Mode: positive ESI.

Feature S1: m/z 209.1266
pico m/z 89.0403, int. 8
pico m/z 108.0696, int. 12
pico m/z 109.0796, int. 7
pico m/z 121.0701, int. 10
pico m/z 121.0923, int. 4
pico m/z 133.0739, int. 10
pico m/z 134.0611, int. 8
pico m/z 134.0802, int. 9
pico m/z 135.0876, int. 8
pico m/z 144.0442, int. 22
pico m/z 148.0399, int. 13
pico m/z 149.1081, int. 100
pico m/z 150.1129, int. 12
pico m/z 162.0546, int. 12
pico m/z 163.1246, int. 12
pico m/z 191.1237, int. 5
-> The ion is C11H17N2O2+. Elutes at 2.1 min.
Peaks: 149.1081 C9H13N2+ (loss of C2H4O2)

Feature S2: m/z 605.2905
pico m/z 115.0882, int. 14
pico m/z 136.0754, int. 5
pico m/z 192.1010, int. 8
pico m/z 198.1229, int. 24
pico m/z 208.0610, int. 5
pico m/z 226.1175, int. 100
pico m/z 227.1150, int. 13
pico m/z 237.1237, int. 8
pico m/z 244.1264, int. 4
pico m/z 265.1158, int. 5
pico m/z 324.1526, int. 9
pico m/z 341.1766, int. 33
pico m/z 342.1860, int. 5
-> Ion C28H41N6O9+, likely [M+H]+ of C28H40N6O9; structure open. Class: Polypeptides. Elutes at 2.8 min.
Peaks: 136.0754 C8H10NO+ | 198.1229 C9H16N3O2+ | 226.1175 C8H14N6O2+• | 237.1237 C12H17N2O3+ | 244.1264 C5H18N5O6+ | 341.1766 C10H25N6O7+ | 342.1860 C12H28N3O8+
Structure candidates for C28H40N6O9 [M+H]+, most likely first: CC(O)C(N)C(=O)NC(Cc1ccc(O)cc1)C(=O)N1CCCC1C(=O)NC(CCC(N)=O)C(=O)N1CCCC1C(=O)O (in silico) 0.20 | other 0.80

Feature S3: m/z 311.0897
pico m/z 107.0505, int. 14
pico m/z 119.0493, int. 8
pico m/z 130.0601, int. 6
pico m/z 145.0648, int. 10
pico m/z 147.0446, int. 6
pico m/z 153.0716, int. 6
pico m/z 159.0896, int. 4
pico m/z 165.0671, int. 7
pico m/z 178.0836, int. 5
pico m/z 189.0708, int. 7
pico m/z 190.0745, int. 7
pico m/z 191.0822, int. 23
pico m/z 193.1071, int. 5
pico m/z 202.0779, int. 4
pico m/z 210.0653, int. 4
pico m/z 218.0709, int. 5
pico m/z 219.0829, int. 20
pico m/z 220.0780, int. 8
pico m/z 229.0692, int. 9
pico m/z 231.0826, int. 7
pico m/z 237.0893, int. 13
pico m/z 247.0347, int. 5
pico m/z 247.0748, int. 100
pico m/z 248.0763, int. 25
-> The ion is C18H15O5+. Elutes at 3.9 min.
Peaks: 119.0493 C8H7O+ | 145.0648 C10H9O+ | 147.0446 C9H7O2+ | 189.0708 C15H9+ | 247.0748 C17H11O2+ (loss of CH2O2 + H2O)

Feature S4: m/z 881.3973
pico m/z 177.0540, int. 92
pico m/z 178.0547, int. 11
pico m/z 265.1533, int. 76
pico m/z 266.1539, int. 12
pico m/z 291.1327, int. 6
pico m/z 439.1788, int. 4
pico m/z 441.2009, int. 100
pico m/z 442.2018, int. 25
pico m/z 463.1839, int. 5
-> The ion is C48H57N4O12+. Elutes at 4.3 min.
Peaks: 177.0540 C10H9O3+ | 291.1327 C15H19N2O4+ | 441.2009 C24H29N2O6+

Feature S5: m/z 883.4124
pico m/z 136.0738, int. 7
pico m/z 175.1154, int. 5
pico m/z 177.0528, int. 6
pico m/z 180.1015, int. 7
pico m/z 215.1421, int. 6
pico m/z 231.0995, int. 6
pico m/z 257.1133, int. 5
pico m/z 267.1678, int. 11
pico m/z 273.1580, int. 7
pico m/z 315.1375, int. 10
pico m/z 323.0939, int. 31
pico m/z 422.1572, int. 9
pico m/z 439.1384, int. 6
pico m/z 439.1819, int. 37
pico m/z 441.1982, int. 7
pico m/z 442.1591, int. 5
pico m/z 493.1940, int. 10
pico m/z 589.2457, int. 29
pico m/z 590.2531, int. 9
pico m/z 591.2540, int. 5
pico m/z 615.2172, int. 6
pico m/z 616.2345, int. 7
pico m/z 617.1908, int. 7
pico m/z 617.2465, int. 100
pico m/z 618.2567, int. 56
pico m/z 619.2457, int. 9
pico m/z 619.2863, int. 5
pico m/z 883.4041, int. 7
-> Unassigned. Elutes at 4.5 min.

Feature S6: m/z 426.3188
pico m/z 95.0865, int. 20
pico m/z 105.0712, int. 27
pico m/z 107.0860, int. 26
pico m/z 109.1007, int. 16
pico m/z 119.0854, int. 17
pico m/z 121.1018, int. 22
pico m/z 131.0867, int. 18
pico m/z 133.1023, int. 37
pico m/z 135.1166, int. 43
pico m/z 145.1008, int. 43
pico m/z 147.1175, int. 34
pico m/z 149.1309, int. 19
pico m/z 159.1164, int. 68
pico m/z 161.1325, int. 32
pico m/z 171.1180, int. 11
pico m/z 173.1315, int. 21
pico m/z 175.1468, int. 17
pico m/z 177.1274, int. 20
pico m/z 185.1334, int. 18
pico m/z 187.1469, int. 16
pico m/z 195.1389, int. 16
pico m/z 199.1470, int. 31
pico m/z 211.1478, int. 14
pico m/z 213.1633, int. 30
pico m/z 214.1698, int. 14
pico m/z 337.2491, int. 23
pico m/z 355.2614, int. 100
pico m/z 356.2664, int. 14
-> The ion is C24H44NO5+. Class: Steroids and steroid derivatives. Elutes at 5.2 min.
Peaks: 95.0865 C7H11+ | 107.0860 C8H11+ | 109.1007 C8H13+ | 119.0854 C9H11+ | 121.1018 C9H13+ | 135.1166 C10H15+ | 145.1008 C11H13+ | 147.1175 C11H15+ | 159.1164 C12H15+ | 161.1325 C12H17+ | 177.1274 C12H17O+ | 185.1334 C14H17+ | 195.1389 C12H19O2+ | 211.1478 C16H19+ | 213.1633 C16H21+ | 355.2614 C24H35O2+ (loss of H9NO3)

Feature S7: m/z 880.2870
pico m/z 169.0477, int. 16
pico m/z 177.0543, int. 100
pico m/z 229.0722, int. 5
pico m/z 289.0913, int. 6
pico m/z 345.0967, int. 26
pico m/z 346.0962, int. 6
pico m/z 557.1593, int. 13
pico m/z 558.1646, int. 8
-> COc1cc(C=CC(=O)OCC2OC(COC(C)=O)(OC3OC(COC(C)=O)C(OC(C)=O)C(O)C3OC(C)=O)C(OC(=O)C=Cc3ccc(O)c(OC)c3)C2O)ccc1O or a close isomer (C40H46O21, [M+NH4]+). Class: Carboxylic acids and derivatives. Elutes at 5.3 min.
Peaks: 177.0543 C10H9O3+ | 289.0913 C12H17O8+ | 345.0967 C18H17O7+ | 557.1593 C20H31NO17+• | 558.1646 C20H32NO17+
Structure candidates for C40H46O21 [M+NH4]+, most likely first: COc1cc(C=CC(=O)OCC2OC(COC(C)=O)(OC3OC(COC(C)=O)C(OC(C)=O)C(O)C3OC(C)=O)C(OC(=O)C=Cc3ccc(O)c(OC)c3)C2O)ccc1O 0.40 | COc1cc(C=CC(=O)OCC2OC(COC(C)=O)(OC3OC(COC(C)=O)C(O)C(OC(C)=O)C3OC(C)=O)C(OC(=O)C=Cc3ccc(O)c(OC)c3)C2O)ccc1O 0.23 | COc1cc(C=CC(=O)OCC2OC(COC(C)=O)(OC3OC(COC(C)=O)C(OC(C)=O)C(OC(C)=O)C3O)C(OC(=O)C=Cc3ccc(O)c(OC)c3)C2O)ccc1O 0.17 | other 0.20

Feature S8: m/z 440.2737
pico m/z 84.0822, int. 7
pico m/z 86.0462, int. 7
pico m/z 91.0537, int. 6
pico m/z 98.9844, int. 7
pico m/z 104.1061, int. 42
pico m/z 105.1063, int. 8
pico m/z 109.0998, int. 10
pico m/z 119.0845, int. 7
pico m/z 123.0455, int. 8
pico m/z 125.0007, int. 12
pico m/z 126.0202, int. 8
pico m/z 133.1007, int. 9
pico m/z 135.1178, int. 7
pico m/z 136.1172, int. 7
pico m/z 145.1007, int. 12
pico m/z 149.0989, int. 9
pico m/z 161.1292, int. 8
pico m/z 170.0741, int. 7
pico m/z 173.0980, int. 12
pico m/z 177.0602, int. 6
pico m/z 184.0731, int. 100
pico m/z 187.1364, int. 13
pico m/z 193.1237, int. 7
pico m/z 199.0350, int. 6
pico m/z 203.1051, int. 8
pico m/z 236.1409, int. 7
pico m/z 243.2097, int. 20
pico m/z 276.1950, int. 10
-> [M+H]+ of LPC 12:0, C20H42NO7P (rule-based lipid annotation). Elutes at 5.5 min.
Peaks: 91.0537 C7H7+ | 98.9844 H4O4P+ | 104.1061 C5H14NO+ | 125.0007 C2H6O4P+ | 133.1007 C10H13+ | 135.1178 C10H15+ | 145.1007 C11H13+ | 184.0731 C5H15NO4P+ | 187.1364 C13H17N+• | 236.1409 C10H23NO3P+ | 243.2097 C18H27+ | 276.1950 C17H26NO2+

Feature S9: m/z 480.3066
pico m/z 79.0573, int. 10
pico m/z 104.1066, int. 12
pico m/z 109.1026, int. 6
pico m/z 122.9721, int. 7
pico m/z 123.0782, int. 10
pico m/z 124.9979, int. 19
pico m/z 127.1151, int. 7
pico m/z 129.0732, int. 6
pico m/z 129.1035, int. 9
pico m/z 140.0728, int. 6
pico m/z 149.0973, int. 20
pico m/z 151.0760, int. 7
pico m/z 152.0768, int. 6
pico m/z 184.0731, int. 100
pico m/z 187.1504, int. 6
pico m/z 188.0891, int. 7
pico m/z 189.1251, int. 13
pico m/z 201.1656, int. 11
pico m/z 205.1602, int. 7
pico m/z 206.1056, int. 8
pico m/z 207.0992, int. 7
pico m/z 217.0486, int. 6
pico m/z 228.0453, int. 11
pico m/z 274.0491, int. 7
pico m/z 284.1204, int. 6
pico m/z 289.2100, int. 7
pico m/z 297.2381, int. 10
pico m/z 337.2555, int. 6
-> Level 3: LPC 15:1 | C23H46NO7P | [M+H]+. Double-bond position and branching are not determined. Elutes at 5.9 min.
Peaks: 104.1066 C5H14NO+ | 151.0760 C9H11O2+ | 184.0731 C5H15NO4P+

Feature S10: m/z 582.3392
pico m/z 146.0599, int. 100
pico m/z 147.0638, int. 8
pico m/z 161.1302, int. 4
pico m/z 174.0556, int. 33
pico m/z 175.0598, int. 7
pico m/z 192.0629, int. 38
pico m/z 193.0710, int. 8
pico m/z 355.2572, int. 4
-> Ion C34H48NO7+, likely [M+H]+ of C34H47NO7; structure open. Class: Steroids and steroid derivatives. Elutes at 5.9 min.
Peaks: 146.0599 C9H8NO+ | 174.0556 C10H8NO2+ | 193.0710 C7H13O6+
Structure candidates for C34H47NO7 [M+H]+, most likely first: CC(CCC(=O)O)C1CCC2C3C(O)CC4CC(OC(=O)CC5C(=O)Nc6ccccc65)CCC4(C)C3CC(O)C12C (in silico) 0.17 | other 0.83

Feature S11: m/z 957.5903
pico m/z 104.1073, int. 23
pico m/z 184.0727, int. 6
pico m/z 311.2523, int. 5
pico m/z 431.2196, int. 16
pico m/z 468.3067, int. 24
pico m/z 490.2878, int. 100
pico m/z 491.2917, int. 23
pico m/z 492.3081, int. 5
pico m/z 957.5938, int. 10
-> The ion is C44H92N2NaO14P2+. Class: Glycerophospholipids. Elutes at 6.0 min.
Peaks: 104.1073 C5H14NO+ | 957.5938 C44H92N2NaO14P2+ precursor

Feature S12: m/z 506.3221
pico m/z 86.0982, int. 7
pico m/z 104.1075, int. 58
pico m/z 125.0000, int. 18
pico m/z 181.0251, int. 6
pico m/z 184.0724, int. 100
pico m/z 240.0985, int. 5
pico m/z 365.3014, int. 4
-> Lipid: LPC 17:2 (C25H48NO7P, [M+H]+). The chain is known only by its carbons and double bonds. Elutes at 6.9 min.
Peaks: 104.1075 C5H14NO+ | 125.0000 C2H6O4P+ | 184.0724 C5H15NO4P+ | 240.0985 C8H19NO5P+

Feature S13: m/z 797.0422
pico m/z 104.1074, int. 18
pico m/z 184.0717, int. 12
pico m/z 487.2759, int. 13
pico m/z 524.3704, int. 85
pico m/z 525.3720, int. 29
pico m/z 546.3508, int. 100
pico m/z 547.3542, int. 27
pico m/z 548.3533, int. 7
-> No confident match or formula. Elutes at 7.3 min.

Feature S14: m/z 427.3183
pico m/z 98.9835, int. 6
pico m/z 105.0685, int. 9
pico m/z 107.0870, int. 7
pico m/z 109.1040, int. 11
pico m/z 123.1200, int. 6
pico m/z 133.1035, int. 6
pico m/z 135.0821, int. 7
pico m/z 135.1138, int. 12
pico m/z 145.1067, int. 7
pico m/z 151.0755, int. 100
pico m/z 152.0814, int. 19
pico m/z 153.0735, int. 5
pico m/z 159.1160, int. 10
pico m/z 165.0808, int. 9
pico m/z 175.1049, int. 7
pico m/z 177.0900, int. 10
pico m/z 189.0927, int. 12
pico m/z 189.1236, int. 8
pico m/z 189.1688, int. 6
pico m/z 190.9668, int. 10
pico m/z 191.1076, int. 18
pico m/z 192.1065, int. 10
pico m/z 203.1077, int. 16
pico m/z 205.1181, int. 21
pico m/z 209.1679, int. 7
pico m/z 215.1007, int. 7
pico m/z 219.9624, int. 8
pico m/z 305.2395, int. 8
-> The ion is C28H43O3+. Class: Prenol lipids. Elutes at 7.4 min.
Peaks: 151.0755 C9H11O2+ | 159.1160 C12H15+ | 191.1076 C12H15O2+

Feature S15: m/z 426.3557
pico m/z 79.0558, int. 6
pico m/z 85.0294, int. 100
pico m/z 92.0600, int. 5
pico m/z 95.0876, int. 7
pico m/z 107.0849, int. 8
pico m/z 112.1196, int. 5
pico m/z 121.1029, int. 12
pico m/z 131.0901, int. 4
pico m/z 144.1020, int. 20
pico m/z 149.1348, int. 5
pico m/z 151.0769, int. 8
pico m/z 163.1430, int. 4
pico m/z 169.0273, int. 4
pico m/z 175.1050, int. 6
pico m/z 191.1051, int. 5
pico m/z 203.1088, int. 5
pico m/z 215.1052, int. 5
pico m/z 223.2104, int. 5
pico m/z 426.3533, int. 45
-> The ion is C25H48NO4+. Class: Fatty Acyls. Elutes at 7.5 min.
Peaks: 85.0294 C4H5O2+ | 107.0849 C8H11+ | 144.1020 C7H14NO2+ | 426.3533 C25H48NO4+ precursor

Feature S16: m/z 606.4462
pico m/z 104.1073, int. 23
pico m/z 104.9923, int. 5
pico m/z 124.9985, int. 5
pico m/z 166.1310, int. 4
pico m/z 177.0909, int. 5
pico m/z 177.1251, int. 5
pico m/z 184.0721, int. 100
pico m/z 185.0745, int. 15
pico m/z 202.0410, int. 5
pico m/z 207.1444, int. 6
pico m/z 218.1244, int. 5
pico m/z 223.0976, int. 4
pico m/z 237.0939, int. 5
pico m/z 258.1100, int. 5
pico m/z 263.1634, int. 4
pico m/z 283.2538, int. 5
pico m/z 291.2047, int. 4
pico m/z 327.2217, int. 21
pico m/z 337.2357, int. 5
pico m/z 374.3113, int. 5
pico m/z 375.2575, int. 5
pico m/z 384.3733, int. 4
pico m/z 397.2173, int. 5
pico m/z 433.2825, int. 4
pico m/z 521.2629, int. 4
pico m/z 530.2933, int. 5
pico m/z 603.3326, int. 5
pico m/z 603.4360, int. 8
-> Fragments are those of a lysophosphatidylcholine. Mass fits LPC 24:1, C32H64NO7P, as [M+H]+. Elutes at 9.0 min.
Peaks: 104.1073 C5H14NO+ | 177.0909 C11H13O2+ | 184.0721 C9H12O4+• | 223.0976 C12H15O4+ | 258.1100 C8H21NO6P+ | 263.1634 C16H23O3+

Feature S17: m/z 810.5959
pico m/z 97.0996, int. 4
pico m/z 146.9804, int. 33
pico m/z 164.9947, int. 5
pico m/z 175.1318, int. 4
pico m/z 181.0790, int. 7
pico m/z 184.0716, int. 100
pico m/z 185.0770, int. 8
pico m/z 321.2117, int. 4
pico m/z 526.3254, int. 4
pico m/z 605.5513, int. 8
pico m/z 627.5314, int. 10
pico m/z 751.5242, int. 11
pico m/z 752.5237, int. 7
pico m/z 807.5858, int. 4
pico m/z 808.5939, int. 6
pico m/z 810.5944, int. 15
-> The ion is C44H86NNaO8P+. Class: Glycerophospholipids. Elutes at 13.1 min.
Peaks: 526.3254 C26H50NNaO6P+ | 605.5513 C39H73O4+ | 627.5314 C39H72NaO4+ | 751.5242 C41H77NaO8P+ (loss of C3H9N) | 752.5237 C40H76NNaO8P+ (loss of C4H10) | 810.5944 C44H86NNaO8P+ precursor

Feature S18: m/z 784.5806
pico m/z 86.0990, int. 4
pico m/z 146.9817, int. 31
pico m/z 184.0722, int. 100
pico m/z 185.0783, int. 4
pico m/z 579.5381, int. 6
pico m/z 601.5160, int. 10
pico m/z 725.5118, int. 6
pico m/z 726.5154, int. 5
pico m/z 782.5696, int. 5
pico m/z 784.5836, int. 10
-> The ion is C44H83NO8P+. Class: Glycerophospholipids. Elutes at 13.1 min.
Peaks: 184.0722 C9H12O4+• | 725.5118 C41H74O8P+ (loss of C3H9N) | 784.5836 C44H83NO8P+ precursor

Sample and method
Organism: Mus musculus
Instrument: maXis 4G
Study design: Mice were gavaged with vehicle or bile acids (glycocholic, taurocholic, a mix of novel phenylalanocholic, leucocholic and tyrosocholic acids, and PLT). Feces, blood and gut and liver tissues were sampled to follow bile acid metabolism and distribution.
Sample: material: colon; treatment: glycocholic acid gavage; extract: methanol-water (7:3)
Dataset: Bile acids gavage experiment
